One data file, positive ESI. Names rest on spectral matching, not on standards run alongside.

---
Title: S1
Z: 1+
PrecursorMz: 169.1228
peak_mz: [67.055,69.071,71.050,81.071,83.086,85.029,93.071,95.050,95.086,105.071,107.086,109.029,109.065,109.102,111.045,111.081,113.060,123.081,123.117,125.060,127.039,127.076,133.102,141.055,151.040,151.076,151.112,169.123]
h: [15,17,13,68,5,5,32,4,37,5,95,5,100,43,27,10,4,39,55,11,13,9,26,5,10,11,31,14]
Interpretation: The ion is C10H17O2+. Estimated probability 1.00. RT 1028 s.
Assigned peaks: 169.123 C10H17O2+ (precursor); 151.112 C10H15O+; 133.102 C10H13+; 127.076 C7H11O2+; 125.060 C7H9O2+; 123.117 C9H15+; 123.081 C8H11O+; 113.060 C6H9O2+; 111.081 C7H11O+; 111.045 C6H7O2+; 109.102 C8H13+; 109.065 C7H9O+; 107.086 C8H11+; 105.071 C8H9+; 95.086 C7H11+; 95.050 C6H7O+; 93.071 C7H9+; 85.029 C4H5O2+; 83.086 C6H11+; 81.071 C6H9+; 71.050 C4H7O+; 69.071 C5H9+; 67.055 C5H7+

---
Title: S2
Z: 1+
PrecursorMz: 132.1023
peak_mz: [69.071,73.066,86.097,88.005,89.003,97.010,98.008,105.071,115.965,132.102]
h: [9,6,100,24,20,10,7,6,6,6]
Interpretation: C6H14NO2+; most likely C6H13NO2 as [M+H]+. No structure assigned. Estimated probability 1.00. RT 1023 s.
Assigned peaks: 132.102 C6H14NO2+ (precursor); 86.097 C5H12N+; 73.066 C4H9O+; 69.071 C5H9+
Structure candidates for C6H13NO2 [M+H]+, most likely first: Leucine, CC(C)CC(N)C(=O)O (0.13); Isoleucine, CCC(C)C(N)C(=O)O (0.06); Norleucine, CCCCC(N)C(=O)O (0.04); not listed (0.77)

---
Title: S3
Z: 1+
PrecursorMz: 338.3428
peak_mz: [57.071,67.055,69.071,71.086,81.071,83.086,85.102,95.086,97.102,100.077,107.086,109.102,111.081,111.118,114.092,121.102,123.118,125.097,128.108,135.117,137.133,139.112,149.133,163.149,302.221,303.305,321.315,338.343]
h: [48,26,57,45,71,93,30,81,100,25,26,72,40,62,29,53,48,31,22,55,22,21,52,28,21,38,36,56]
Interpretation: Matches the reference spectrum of FA 22:1 amide: C22H43NO, ion [M+H]+. RT 1021 s.
Assigned peaks: 338.343 C22H44NO+ (precursor); 321.315 C22H41O+; 303.305 C22H39+; 163.149 C12H19+; 149.133 C11H17+; 139.112 C9H15O+; 137.133 C10H17+; 135.117 C10H15+; 128.108 C7H14NO+; 125.097 C8H13O+; 123.118 C9H15+; 121.102 C9H13+; 114.092 C6H12NO+; 111.118 C8H15+; 111.081 C7H11O+; 109.102 C8H13+; 107.086 C8H11+; 100.077 C5H10NO+; 97.102 C7H13+; 95.086 C7H11+; 85.102 C6H13+; 83.086 C6H11+; 81.071 C6H9+; 71.086 C5H11+; 69.071 C5H9+; 67.055 C5H7+; 57.071 C4H9+

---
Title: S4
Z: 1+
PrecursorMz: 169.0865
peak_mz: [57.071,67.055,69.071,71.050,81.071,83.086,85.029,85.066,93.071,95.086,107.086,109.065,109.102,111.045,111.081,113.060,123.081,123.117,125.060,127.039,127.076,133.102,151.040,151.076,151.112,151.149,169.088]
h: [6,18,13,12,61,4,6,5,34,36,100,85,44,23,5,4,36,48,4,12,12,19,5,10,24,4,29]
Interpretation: The ion is C9H13O3+. Estimated probability 0.99. RT 1028 s.
Assigned peaks: 169.088 C9H13O3+ (precursor); 151.076 C9H11O2+; 127.076 C7H11O2+; 127.039 C6H7O3+; 125.060 C7H9O2+; 123.081 C8H11O+; 113.060 C6H9O2+; 111.081 C7H11O+; 111.045 C6H7O2+; 109.065 C7H9O+; 107.086 C8H11+; 95.086 C7H11+; 93.071 C7H9+; 85.066 C5H9O+; 85.029 C4H5O2+; 83.086 C6H11+; 81.071 C6H9+; 71.050 C4H7O+; 69.071 C5H9+; 67.055 C5H7+; 57.071 C4H9+

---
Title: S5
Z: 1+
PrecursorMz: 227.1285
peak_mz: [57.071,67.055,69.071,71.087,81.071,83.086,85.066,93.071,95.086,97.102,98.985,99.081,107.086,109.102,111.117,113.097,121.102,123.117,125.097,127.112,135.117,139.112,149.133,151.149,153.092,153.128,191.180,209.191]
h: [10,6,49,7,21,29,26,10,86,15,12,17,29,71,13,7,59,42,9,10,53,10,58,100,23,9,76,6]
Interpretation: C12H19O4+; most likely C12H18O4 as [M+H]+. No structure assigned. Estimated probability 0.93. RT 1025 s.
Assigned peaks: 153.128 C10H17O+; 153.092 C9H13O2+; 149.133 C11H17+; 139.112 C9H15O+; 135.117 C10H15+; 127.112 C8H15O+; 125.097 C8H13O+; 123.117 C9H15+; 121.102 C9H13+; 113.097 C7H13O+; 111.117 C8H15+; 109.102 C8H13+; 107.086 C8H11+; 99.081 C6H11O+; 97.102 C7H13+; 95.086 C7H11+; 93.071 C7H9+; 85.066 C5H9O+; 83.086 C6H11+; 81.071 C6H9+; 71.087 C5H11+; 69.071 C5H9+; 67.055 C5H7+; 57.071 C4H9+

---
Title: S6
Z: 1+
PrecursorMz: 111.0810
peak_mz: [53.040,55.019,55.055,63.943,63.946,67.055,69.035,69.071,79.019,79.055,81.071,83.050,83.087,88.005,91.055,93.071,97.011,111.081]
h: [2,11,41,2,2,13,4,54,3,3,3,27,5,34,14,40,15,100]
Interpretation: The ion is C7H11O+. Estimated probability 0.97. Co-elutes with S3, which gives this ion as a fragment: possibly formed in the source. RT 1022 s.
Assigned peaks: 111.081 C7H11O+ (precursor); 93.071 C7H9+; 83.087 C6H11+; 83.050 C5H7O+; 79.055 C6H7+; 69.071 C5H9+; 69.035 C4H5O+; 67.055 C5H7+; 55.055 C4H7+; 55.019 C3H3O+; 53.040 C4H5+

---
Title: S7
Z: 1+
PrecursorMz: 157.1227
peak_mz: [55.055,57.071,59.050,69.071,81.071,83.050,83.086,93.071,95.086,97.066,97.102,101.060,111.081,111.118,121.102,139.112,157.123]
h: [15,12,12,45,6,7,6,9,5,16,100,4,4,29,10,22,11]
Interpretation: The ion is C9H17O2+. Estimated probability 1.00. RT 1024 s.
Assigned peaks: 157.123 C9H17O2+ (precursor); 139.112 C9H15O+; 121.102 C9H13+; 111.118 C8H15+; 111.081 C7H11O+; 101.060 C5H9O2+; 97.102 C7H13+; 97.066 C6H9O+; 95.086 C7H11+; 93.071 C7H9+; 83.086 C6H11+; 83.050 C5H7O+; 81.071 C6H9+; 69.071 C5H9+; 59.050 C3H7O+; 57.071 C4H9+; 55.055 C4H7+

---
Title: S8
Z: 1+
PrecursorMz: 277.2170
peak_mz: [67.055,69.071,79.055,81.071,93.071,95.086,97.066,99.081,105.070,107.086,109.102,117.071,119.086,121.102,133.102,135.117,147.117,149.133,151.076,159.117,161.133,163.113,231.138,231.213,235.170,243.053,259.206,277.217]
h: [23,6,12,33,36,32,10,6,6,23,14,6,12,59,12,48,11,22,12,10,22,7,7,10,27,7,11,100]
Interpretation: The ion is C18H29O2+. Estimated probability 1.00. RT 1025 s.
Assigned peaks: 277.217 C18H29O2+ (precursor); 259.206 C18H27O+; 235.170 C15H23O2+; 231.213 C17H27+; 163.113 C11H15O+; 161.133 C12H17+; 159.117 C12H15+; 151.076 C9H11O2+; 149.133 C11H17+; 147.117 C11H15+; 135.117 C10H15+; 133.102 C10H13+; 121.102 C9H13+; 119.086 C9H11+; 117.071 C9H9+; 109.102 C8H13+; 107.086 C8H11+; 105.070 C8H9+; 99.081 C6H11O+; 97.066 C6H9O+; 95.086 C7H11+; 93.071 C7H9+; 81.071 C6H9+; 79.055 C6H7+; 69.071 C5H9+; 67.055 C5H7+

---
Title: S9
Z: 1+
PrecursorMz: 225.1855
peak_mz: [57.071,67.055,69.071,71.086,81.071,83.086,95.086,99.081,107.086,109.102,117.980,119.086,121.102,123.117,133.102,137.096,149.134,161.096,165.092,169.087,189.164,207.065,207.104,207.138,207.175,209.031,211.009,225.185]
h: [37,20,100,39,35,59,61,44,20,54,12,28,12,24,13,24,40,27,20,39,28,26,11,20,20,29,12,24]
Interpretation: The ion is C14H25O2+. Estimated probability 1.00. RT 1029 s.
Assigned peaks: 225.185 C14H25O2+ (precursor); 207.175 C14H23O+; 189.164 C14H21+; 149.134 C11H17+; 137.096 C9H13O+; 123.117 C9H15+; 121.102 C9H13+; 119.086 C9H11+; 109.102 C8H13+; 107.086 C8H11+; 99.081 C6H11O+; 95.086 C7H11+; 83.086 C6H11+; 81.071 C6H9+; 71.086 C5H11+; 69.071 C5H9+; 67.055 C5H7+; 57.071 C4H9+

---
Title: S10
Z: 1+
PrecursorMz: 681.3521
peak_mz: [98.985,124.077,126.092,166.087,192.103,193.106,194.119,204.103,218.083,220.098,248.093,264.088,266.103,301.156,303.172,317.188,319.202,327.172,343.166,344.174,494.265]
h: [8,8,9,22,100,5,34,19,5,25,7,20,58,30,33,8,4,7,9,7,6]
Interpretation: Not annotated. RT 1020 s.

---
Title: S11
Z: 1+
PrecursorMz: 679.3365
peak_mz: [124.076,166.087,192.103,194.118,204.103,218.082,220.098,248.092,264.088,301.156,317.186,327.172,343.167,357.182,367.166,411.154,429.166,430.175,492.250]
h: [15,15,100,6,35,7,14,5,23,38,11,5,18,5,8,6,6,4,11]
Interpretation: No annotation. RT 1027 s.

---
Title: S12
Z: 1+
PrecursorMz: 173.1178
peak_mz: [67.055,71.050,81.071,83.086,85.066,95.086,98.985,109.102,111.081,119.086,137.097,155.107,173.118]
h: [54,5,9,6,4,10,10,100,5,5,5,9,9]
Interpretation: The ion is C9H17O3+. Estimated probability 1.00. RT 1022 s.
Assigned peaks: 173.118 C9H17O3+ (precursor); 155.107 C9H15O2+; 137.097 C9H13O+; 119.086 C9H11+; 111.081 C7H11O+; 109.102 C8H13+; 95.086 C7H11+; 85.066 C5H9O+; 83.086 C6H11+; 81.071 C6H9+; 71.050 C4H7O+; 67.055 C5H7+

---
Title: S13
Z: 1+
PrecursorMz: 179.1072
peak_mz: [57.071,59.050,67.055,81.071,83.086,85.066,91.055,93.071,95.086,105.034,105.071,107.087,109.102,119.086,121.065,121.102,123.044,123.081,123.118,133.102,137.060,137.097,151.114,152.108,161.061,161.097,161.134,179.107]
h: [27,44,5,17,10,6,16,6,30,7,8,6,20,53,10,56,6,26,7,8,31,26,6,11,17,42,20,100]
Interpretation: The ion is C11H15O2+. Estimated probability 1.00. RT 1023 s.
Assigned peaks: 179.107 C11H15O2+ (precursor); 161.097 C11H13O+; 137.097 C9H13O+; 137.060 C8H9O2+; 133.102 C10H13+; 123.118 C9H15+; 123.081 C8H11O+; 123.044 C7H7O2+; 121.102 C9H13+; 121.065 C8H9O+; 119.086 C9H11+; 109.102 C8H13+; 107.087 C8H11+; 105.071 C8H9+; 105.034 C7H5O+; 95.086 C7H11+; 93.071 C7H9+; 91.055 C7H7+; 85.066 C5H9O+; 83.086 C6H11+; 81.071 C6H9+; 67.055 C5H7+; 59.050 C3H7O+; 57.071 C4H9+

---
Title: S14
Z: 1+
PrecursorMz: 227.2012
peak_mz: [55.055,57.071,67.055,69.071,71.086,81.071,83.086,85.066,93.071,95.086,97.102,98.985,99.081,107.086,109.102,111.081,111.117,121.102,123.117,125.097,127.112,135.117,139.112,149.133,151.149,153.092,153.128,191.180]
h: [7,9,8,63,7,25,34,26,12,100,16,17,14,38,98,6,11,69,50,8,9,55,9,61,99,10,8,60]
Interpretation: The ion is C14H27O2+. Estimated probability 1.00. RT 1026 s.
Assigned peaks: 191.180 C14H23+; 153.128 C10H17O+; 151.149 C11H19+; 149.133 C11H17+; 139.112 C9H15O+; 127.112 C8H15O+; 125.097 C8H13O+; 123.117 C9H15+; 121.102 C9H13+; 111.117 C8H15+; 111.081 C7H11O+; 109.102 C8H13+; 107.086 C8H11+; 99.081 C6H11O+; 97.102 C7H13+; 95.086 C7H11+; 93.071 C7H9+; 85.066 C5H9O+; 83.086 C6H11+; 81.071 C6H9+; 71.086 C5H11+; 69.071 C5H9+; 67.055 C5H7+; 57.071 C4H9+; 55.055 C4H7+

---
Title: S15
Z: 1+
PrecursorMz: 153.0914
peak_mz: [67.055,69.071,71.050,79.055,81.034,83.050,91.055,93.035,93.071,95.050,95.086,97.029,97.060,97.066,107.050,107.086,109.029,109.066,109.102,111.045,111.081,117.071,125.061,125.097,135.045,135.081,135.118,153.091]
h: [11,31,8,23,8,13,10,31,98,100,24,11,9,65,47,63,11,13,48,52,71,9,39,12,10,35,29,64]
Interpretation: The ion is C9H13O2+. Estimated probability 1.00. RT 1029 s.
Assigned peaks: 153.091 C9H13O2+ (precursor); 135.081 C9H11O+; 125.097 C8H13O+; 125.061 C7H9O2+; 117.071 C9H9+; 111.081 C7H11O+; 111.045 C6H7O2+; 109.102 C8H13+; 109.066 C7H9O+; 109.029 C6H5O2+; 107.086 C8H11+; 107.050 C7H7O+; 97.066 C6H9O+; 97.029 C5H5O2+; 95.086 C7H11+; 95.050 C6H7O+; 93.071 C7H9+; 93.035 C6H5O+; 91.055 C7H7+; 83.050 C5H7O+; 81.034 C5H5O+; 79.055 C6H7+; 71.050 C4H7O+; 69.071 C5H9+; 67.055 C5H7+

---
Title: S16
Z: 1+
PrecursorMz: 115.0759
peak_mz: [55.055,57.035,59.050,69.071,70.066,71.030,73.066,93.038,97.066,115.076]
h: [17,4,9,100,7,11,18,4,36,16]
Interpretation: C6H11O2+; most likely C6H10O2 as [M+H]+. No structure assigned. Class: Lactones. Estimated probability 0.98. RT 1026 s.
Assigned peaks: 115.076 C6H11O2+ (precursor); 97.066 C6H9O+; 73.066 C4H9O+; 69.071 C5H9+; 59.050 C3H7O+; 57.035 C3H5O+; 55.055 C4H7+

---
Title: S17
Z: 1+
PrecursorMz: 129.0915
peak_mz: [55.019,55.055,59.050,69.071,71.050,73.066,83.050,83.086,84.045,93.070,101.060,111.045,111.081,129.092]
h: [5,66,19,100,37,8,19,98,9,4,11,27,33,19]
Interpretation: C7H13O2+; most likely C7H12O2 as [M+H]+. No structure assigned. Estimated probability 0.91. RT 1024 s.
Assigned peaks: 129.092 C7H13O2+ (precursor); 111.081 C7H11O+; 101.060 C5H9O2+; 93.070 C7H9+; 83.086 C6H11+; 83.050 C5H7O+; 73.066 C4H9O+; 71.050 C4H7O+; 69.071 C5H9+; 59.050 C3H7O+; 55.055 C4H7+; 55.019 C3H3O+

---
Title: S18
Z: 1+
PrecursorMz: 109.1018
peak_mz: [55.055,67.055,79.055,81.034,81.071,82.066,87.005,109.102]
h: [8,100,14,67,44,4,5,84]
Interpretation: The ion is C8H13+. Estimated probability 1.00. RT 1022 s.
Assigned peaks: 109.102 C8H13+ (precursor); 81.071 C6H9+; 79.055 C6H7+; 67.055 C5H7+; 55.055 C4H7+

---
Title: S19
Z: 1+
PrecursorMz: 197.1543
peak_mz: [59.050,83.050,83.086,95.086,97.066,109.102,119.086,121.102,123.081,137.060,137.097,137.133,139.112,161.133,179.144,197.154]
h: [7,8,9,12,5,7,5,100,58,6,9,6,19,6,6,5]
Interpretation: C12H21O2+; most likely C12H20O2 as [M+H]+. No structure assigned. Estimated probability 0.77. RT 1021 s.
Assigned peaks: 197.154 C12H21O2+ (precursor); 179.144 C12H19O+; 161.133 C12H17+; 139.112 C9H15O+; 137.133 C10H17+; 137.097 C9H13O+; 123.081 C8H11O+; 121.102 C9H13+; 119.086 C9H11+; 109.102 C8H13+; 97.066 C6H9O+; 95.086 C7H11+; 83.086 C6H11+; 83.050 C5H7O+; 59.050 C3H7O+

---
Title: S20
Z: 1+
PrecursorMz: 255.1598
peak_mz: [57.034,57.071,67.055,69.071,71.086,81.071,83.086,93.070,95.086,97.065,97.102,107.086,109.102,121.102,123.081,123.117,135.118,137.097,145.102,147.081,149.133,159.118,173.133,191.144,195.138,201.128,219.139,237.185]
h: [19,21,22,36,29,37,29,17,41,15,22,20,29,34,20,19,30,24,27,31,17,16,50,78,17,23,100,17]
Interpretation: The ion is C14H23O4+. Estimated probability 1.00. RT 1024 s.
Assigned peaks: 219.139 C14H19O2+; 201.128 C14H17O+; 195.138 C12H19O2+; 191.144 C13H19O+; 173.133 C13H17+; 159.118 C12H15+; 149.133 C11H17+; 145.102 C11H13+; 137.097 C9H13O+; 135.118 C10H15+; 123.117 C9H15+; 123.081 C8H11O+; 121.102 C9H13+; 109.102 C8H13+; 107.086 C8H11+; 97.102 C7H13+; 97.065 C6H9O+; 95.086 C7H11+; 93.070 C7H9+; 83.086 C6H11+; 81.071 C6H9+; 71.086 C5H11+; 69.071 C5H9+; 67.055 C5H7+; 57.071 C4H9+; 57.034 C3H5O+

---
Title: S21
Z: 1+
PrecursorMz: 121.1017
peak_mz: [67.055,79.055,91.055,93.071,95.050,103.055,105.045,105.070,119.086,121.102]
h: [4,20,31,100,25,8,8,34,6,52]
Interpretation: The ion is C9H13+. Estimated probability 1.00. RT 1023 s.
Assigned peaks: 121.102 C9H13+ (precursor); 105.070 C8H9+; 93.071 C7H9+; 91.055 C7H7+; 79.055 C6H7+; 67.055 C5H7+

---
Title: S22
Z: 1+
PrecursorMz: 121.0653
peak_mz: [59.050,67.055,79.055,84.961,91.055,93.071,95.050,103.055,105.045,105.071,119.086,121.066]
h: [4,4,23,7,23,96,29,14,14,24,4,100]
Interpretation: The ion is C8H9O+. Estimated probability 1.00. RT 1020 s.
Assigned peaks: 121.066 C8H9O+ (precursor); 103.055 C8H7+; 95.050 C6H7O+; 93.071 C7H9+; 91.055 C7H7+; 79.055 C6H7+; 67.055 C5H7+

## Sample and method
Organism: Mus musculus
Acquired on: Q-Exactive
Study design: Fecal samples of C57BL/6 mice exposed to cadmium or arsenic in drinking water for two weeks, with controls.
This injection: material: feces; medium: drinking water; method: nanoLC Q-Exactive positive DDA; strain: C57BL/6; time: 2 weeks exposure
Study: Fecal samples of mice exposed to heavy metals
